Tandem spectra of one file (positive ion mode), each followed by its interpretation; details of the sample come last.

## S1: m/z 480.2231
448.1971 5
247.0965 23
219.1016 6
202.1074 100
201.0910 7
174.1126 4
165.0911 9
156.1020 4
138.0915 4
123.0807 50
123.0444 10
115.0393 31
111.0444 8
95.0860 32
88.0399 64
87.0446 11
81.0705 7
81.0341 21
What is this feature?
C24H34NO9+; most likely C24H33NO9 as [M+H]+. No structure assigned. Retention 13.3 min.

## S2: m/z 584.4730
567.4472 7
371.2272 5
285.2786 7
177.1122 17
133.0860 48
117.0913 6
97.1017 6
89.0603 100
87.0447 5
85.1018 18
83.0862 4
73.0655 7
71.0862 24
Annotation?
Level 3: related to the [M+NH4]+ ion of Polidocanol, CCCCCCCCCCCCOCCOCCOCCOCCOCCOCCOCCOCCOCCO, with -O (-15.9949 Da). That gives C30H62O9 ([M+NH4]+). Probably one oxygen fewer (a deoxy form); the site is not known. The scaffold is a hypothesis. Retention 14.2 min.

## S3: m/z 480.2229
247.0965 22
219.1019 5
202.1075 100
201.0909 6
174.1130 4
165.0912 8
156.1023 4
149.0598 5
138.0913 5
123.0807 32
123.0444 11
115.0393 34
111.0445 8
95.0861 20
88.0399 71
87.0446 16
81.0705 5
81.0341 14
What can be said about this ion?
C24H34NO9+; most likely C24H33NO9 as [M+H]+. No structure assigned. Retention 13.7 min.

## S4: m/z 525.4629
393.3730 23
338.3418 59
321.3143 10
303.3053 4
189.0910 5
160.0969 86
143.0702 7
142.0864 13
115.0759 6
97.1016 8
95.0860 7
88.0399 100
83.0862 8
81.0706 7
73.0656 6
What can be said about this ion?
Ion formula probably C31H61N2O4+. Retention 15.4 min.

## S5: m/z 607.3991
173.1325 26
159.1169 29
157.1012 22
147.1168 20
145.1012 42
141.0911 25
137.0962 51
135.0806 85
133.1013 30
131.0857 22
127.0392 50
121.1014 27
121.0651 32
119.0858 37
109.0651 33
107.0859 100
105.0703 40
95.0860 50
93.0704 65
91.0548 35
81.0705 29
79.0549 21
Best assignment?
Ion C38H55O6+; neutral C38H54O6, RDBE 12; structure open. Retention 14.0 min.

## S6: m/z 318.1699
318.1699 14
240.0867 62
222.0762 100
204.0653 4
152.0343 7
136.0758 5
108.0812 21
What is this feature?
Ion formula C18H24NO4+; adduct and structure open. Retention 13.5 min.

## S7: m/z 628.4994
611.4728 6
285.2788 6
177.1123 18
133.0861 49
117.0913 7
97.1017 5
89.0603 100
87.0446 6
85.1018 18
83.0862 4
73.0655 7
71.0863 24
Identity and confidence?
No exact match. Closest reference: Polidocanol, CCCCCCCCCCCCOCCOCCOCCOCCOCCOCCOCCOCCOCCO ([M+NH4]+ 600.4681), shifted by +28.0313 (+C2H4). Formula C32H66O10, [M+NH4]+. Likely change: C2H4 more (chain two carbons longer, or two methyls). Retention 14.2 min.

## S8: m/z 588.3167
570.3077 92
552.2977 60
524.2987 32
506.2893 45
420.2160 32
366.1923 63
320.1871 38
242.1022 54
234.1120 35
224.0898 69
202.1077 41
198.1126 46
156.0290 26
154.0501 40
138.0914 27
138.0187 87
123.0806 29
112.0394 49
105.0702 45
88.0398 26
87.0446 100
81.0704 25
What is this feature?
The ion is best explained as C32H46NO9+. Retention 13.4 min.

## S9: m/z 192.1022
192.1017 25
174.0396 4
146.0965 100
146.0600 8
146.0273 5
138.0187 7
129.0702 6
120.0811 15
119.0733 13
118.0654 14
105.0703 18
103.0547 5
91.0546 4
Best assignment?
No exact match. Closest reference: 2-Hydroxy-N-phenylpropanamide, CC(O)C(=O)Nc1ccccc1 ([M+H]+ 166.0863), shifted by +26.0157 (+C2H2). Ion C11H14NO2+, neutral C11H13NO2. The formula is firmer than the structure. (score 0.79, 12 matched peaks). Retention 15.6 min.

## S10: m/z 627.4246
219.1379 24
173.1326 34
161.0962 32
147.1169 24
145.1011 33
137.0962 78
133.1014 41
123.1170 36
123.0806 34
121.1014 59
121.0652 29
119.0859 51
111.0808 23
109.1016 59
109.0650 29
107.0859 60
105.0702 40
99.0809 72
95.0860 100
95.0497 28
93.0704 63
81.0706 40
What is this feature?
Level 3: related to the [M+H]+ ion of carbenoxolone, CC1(C(=O)O)CCC2(C)CCC3(C)C(=CC(=O)C4C5(C)CCC(OC(=O)CCC(=O)O)C(C)(C)C5CCC43C)C2C1, with +C4H8 (+56.0626 Da). Formula C38H58O7, [M+H]+. The formula is firmer than the structure. Retention 13.4 min.

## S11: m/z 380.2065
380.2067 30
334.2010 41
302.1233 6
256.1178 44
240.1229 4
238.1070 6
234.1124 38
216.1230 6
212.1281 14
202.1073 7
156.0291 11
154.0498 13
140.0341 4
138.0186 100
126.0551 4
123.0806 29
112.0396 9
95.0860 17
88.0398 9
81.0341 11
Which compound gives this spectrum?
C20H30NO6+; most likely C20H29NO6 as [M+H]+. No structure assigned. Retention 13.6 min.
Chance of each structure for C20H29NO6 [M+H]+: Homoharzianic acid, CCCC=CC=CC(O)=C1C(=O)C(CC(O)(C(=O)O)C(C)CC)N(C)C1=O (0.23); not listed (0.77)

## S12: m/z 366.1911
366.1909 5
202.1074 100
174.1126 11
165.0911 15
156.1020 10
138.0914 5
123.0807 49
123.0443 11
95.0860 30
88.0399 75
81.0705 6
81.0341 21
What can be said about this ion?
Ion formula C19H28NO6+; adduct and structure open. Retention 14.2 min.

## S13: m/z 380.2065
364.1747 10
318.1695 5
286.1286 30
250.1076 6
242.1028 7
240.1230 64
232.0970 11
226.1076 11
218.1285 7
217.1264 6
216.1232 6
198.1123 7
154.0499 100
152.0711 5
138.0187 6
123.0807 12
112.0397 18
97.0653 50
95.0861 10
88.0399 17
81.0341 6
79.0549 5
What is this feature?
C20H30NO6+; most likely C20H29NO6 as [M+H]+. No structure assigned. Retention 14.5 min.

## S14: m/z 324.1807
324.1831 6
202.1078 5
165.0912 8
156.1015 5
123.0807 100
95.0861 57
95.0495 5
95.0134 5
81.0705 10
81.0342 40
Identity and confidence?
Ion formula C17H26NO5+; adduct and structure open. Retention 14.1 min.

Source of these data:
Species named by the depositors: Streptomyces
Acquired on: Q Exactive
Sample: genotype: wild type; extract: methanol
Title: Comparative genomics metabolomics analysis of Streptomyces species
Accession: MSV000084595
